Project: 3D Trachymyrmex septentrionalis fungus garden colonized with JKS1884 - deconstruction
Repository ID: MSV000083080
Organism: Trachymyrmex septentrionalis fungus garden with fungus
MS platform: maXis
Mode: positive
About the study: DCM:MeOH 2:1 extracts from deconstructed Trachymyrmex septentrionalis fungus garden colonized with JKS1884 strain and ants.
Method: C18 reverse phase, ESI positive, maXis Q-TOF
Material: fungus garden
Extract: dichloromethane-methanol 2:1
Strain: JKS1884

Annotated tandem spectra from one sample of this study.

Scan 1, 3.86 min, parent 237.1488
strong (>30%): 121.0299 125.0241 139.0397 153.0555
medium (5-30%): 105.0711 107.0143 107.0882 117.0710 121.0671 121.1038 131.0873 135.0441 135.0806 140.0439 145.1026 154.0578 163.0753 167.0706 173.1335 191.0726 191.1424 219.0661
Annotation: The ion is C14H21O3+.
Assigned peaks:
- 117.0710 C9H9+
- 125.0241 C6H5O3+
- 135.0441 C8H7O2+
- 135.0806 C9H11O+
- 139.0397 C7H7O3+ (loss of C7H14)
- 153.0555 C8H9O3+ (loss of C6H12)
- 163.0753 C10H11O2+ (loss of C4H10O)
- 167.0706 C9H11O3+ (loss of C5H10)
- 173.1335 C13H17+ (loss of CH2O2 + H2O)
- 191.1424 C13H19O+ (loss of CH2O2)

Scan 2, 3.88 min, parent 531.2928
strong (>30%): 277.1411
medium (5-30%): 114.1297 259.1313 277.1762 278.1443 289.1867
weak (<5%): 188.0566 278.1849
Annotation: The ion is C28H44NaO8+.
Assigned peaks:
- 259.1313 C14H20NaO3+
- 277.1411 C14H22NaO4+

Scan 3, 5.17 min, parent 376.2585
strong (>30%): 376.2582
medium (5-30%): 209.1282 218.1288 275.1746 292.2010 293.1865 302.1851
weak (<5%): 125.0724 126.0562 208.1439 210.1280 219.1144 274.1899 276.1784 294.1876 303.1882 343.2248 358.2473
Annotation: The ion is C21H34N3O3+. Likely class: Benzene and substituted derivatives.
Assigned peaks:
- 126.0562 C6H8NO2+
- 208.1439 C11H18N3O+
- 209.1282 C11H17N2O2+
- 218.1288 C12H16N3O+
- 219.1144 C12H15N2O2+
- 275.1746 C16H23N2O2+
- 292.2010 C16H26N3O2+ (loss of C5H8O)
- 293.1865 C16H25N2O3+ (loss of C5H9N)
- 302.1851 C17H24N3O2+ (loss of C4H10O)
- 376.2582 C21H34N3O3+ (precursor)
